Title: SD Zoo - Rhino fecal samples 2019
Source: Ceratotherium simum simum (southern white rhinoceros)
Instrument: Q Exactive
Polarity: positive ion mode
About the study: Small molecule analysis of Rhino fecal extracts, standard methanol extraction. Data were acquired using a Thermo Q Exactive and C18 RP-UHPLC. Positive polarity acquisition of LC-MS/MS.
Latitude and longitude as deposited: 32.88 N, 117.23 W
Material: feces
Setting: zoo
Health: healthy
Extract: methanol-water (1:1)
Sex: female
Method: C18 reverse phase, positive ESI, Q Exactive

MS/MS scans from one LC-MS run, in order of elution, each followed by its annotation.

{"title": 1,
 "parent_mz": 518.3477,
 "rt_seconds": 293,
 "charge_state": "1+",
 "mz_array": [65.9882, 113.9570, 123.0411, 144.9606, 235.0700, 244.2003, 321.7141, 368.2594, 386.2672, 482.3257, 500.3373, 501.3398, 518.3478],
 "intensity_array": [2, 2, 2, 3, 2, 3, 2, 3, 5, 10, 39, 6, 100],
 "ann": ["", "", "", "", "", "", "", "C24H34NO2+", "", "C30H44NO4+ (loss of 2 H2O)", "C30H46NO5+ (loss of H2O)", "", "C30H48NO6+ (precursor)"]}
Ion formula C30H48NO6+; adduct and structure open. (p = 0.98)

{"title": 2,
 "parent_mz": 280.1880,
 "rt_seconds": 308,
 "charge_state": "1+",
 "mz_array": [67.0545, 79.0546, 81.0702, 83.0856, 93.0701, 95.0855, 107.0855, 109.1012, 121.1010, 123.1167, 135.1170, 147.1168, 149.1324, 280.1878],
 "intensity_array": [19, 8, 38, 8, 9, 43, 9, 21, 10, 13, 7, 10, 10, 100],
 "ann": ["C5H7+", "C6H7+", "C6H9+", "C6H11+", "C7H9+", "C7H11+", "C8H11+", "C8H13+", "C9H13+", "C9H15+", "C10H15+", "C11H15+", "C11H17+", "C14H27NNaO3+ (precursor)"]}
Ion C14H27NNaO3+, likely [M+Na]+ of C14H27NO3; structure open. Likely class: Fatty Acyls. Another ion of the same compound would help confirm this. (p = 0.91)

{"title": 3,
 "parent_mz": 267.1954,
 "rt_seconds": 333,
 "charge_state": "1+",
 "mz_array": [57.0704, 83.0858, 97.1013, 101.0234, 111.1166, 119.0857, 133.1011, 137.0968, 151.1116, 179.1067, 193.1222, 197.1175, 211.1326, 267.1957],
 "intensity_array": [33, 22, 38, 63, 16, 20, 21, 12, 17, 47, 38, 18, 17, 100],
 "ann": ["C4H9+", "C6H11+", "C7H13+", "C4H5O3+", "C8H15+", "C9H11+", "C10H13+", "C9H13O+", "C10H15O+", "C11H15O2+ (loss of C5H12O)", "C12H17O2+ (loss of C4H10O)", "C11H17O3+ (loss of C5H10)", "C12H19O3+ (loss of C4H8)", "C16H27O3+ (precursor)"]}
Ion formula C16H27O3+; adduct and structure open. (p = 1.00)

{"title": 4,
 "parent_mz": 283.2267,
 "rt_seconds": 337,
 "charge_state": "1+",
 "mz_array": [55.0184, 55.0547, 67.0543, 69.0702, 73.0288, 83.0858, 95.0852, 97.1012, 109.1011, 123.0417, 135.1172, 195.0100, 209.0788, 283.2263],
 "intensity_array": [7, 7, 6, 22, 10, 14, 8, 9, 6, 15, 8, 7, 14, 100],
 "ann": ["C3H3O+", "C4H7+", "C5H7+", "C5H9+", "C3H5O2+", "C6H11+", "C7H11+", "C7H13+", "C8H13+", "", "C10H15+", "", "", "C17H31O3+ (precursor)"]}
Ion formula C17H31O3+; adduct and structure open. (p = 0.98)

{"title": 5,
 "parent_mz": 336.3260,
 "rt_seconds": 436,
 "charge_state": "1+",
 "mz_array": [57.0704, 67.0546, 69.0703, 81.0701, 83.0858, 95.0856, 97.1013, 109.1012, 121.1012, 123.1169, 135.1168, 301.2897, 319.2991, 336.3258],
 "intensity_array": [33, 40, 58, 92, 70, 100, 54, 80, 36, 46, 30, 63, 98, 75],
 "ann": ["C4H9+", "C5H7+", "C5H9+", "C6H9+", "C6H11+", "C7H11+", "C7H13+", "C8H13+", "C9H13+", "C9H15+", "C10H15+", "C22H37+ (loss of H2O + NH3)", "C22H39O+ (loss of NH3)", "C22H42NO+ (precursor)"]}
Ion C22H42NO+, likely [M+H]+ of C22H41NO; structure open. (p = 0.93)

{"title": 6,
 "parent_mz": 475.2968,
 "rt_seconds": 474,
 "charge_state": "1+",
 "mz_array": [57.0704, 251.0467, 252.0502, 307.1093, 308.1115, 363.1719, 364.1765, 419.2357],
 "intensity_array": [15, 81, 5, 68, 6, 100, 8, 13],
 "ann": ["C4H9+", "C12H12O4P+", "", "C16H20O4P+", "", "C20H28O4P+", "", "C24H36O4P+ (loss of C4H8)"]}
Ion C28H44O4P+, likely [M+H]+ of C28H43O4P; structure open. Likely class: Organic phosphoric acids and derivatives. (p = 0.90).
Chance of each structure for C28H43O4P [M+H]+: bis(2,4-ditert-butylphenyl) hydrogen phosphate, CC(C)(C)c1ccc(OP(=O)(O)Oc2ccc(C(C)(C)C)cc2C(C)(C)C)c(C(C)(C)C)c1 (0.30); bis(2,6-ditert-butylphenyl) hydrogen phosphate, CC(C)(C)c1cccc(C(C)(C)C)c1OP(=O)(O)Oc1c(C(C)(C)C)cccc1C(C)(C)C (0.07); CC(C)(C)CC(C)(C)c1ccc(OP(=O)(O)Oc2ccc(C(C)(C)CC(C)(C)C)cc2)cc1 (0.04); bis(3,5-ditert-butylphenyl) hydrogen phosphate, CC(C)(C)c1cc(OP(=O)(O)Oc2cc(C(C)(C)C)cc(C(C)(C)C)c2)cc(C(C)(C)C)c1 (0.03); other (0.56)

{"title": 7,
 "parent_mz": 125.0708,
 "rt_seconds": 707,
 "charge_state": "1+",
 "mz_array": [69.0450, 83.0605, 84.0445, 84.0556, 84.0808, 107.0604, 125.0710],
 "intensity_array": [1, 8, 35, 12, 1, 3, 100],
 "ann": ["", "C4H7N2+ (loss of C2H2O)", "C4H6NO+ (loss of C2H3N)", "", "", "C6H7N2+ (loss of H2O)", "C6H9N2O+ (precursor)"]}
Ion formula C6H9N2O+; adduct and structure open. Likely class: Diazines. (p = 1.00)
